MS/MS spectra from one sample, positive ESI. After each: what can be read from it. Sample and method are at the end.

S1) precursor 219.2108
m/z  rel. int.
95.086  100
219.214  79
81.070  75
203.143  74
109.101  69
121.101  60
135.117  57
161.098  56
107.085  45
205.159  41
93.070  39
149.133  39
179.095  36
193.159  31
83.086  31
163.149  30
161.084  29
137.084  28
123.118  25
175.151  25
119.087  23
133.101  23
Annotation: Composition C16H27+; not identified further. Retention time: 4 s.
Assigned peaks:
  81.070 = C6H9+
  83.086 = C6H11+
  93.070 = C7H9+
  95.086 = C7H11+
  107.085 = C8H11+
  109.101 = C8H13+
  133.101 = C10H13+
  149.133 = C11H17+
  163.149 = C12H19+

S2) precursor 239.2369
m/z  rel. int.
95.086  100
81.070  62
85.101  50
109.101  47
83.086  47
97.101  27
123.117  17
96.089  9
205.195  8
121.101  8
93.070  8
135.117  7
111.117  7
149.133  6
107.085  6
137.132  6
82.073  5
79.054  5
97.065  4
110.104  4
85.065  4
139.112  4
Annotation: Composition C16H31O+; not identified further. Retention time: 3 s.
Assigned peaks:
  79.054 = C6H7+
  81.070 = C6H9+
  83.086 = C6H11+
  85.101 = C6H13+
  93.070 = C7H9+
  95.086 = C7H11+
  97.065 = C6H9O+
  97.101 = C7H13+
  107.085 = C8H11+
  109.101 = C8H13+
  111.117 = C8H15+
  137.132 = C10H17+
  205.195 = C15H25+

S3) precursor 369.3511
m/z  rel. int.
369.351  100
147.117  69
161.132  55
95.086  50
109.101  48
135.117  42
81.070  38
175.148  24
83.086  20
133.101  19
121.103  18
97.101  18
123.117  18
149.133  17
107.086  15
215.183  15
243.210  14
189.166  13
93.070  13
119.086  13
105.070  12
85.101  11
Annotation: Composition C27H45+; not identified further. Retention time: 4 s.
Assigned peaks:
  81.070 = C6H9+
  83.086 = C6H11+
  85.101 = C6H13+
  93.070 = C7H9+
  95.086 = C7H11+
  97.101 = C7H13+
  105.070 = C8H9+
  107.086 = C8H11+
  109.101 = C8H13+
  119.086 = C9H11+
  133.101 = C10H13+
  147.117 = C11H15+
  149.133 = C11H17+
  161.132 = C12H17+
  175.148 = C13H19+
  243.210 = C18H27+
  369.351 = precursor

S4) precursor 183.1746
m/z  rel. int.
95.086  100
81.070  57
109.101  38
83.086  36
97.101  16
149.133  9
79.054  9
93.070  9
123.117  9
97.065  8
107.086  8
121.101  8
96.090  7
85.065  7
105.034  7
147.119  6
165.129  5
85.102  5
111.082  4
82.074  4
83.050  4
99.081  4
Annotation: Likely formula C12H22O ([M+H]+, ion C12H23O+). Retention time: 7 s.
Ranked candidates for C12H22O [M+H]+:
  Cyclododecanone, O=C1CCCCCCCCCCC1, p=0.06
  dodec-8-enal, CCCC=CCCCCCCC=O, p=0.04
  other, p=0.90
Assigned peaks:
  79.054 = C6H7+
  81.070 = C6H9+
  83.086 = C6H11+
  85.065 = C5H9O+
  85.102 = C6H13+
  93.070 = C7H9+
  95.086 = C7H11+
  97.065 = C6H9O+
  97.101 = C7H13+
  109.101 = C8H13+
  149.133 = C11H17+

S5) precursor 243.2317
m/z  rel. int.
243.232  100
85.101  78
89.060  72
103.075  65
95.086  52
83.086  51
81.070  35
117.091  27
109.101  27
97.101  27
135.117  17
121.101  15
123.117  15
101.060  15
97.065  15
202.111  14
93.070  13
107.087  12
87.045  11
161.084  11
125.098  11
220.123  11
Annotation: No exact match. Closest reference: FA 14:0 ([M+H]+ 229.2162), shifted by +14.0157 (+CH2). Formula C15H30O2, [M+H]+. Reads as one more CH2 (methylated form or homolog). The scaffold is a hypothesis. Retention time: 3 s.
Assigned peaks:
  81.070 = C6H9+
  83.086 = C6H11+
  85.101 = C6H13+
  87.045 = C4H7O2+
  93.070 = C7H9+
  95.086 = C7H11+
  97.065 = C6H9O+
  97.101 = C7H13+
  101.060 = C5H9O2+
  103.075 = C5H11O2+
  109.101 = C8H13+
  117.091 = C6H13O2+
  243.232 = precursor

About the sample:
Listed for the study as a whole: Homo sapiens, Propionibacterium acnes
Acquired on: Q Exactive
Preparation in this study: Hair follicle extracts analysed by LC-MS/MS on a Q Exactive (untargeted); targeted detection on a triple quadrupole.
Title: hair follicles propimycin detection
Keywords: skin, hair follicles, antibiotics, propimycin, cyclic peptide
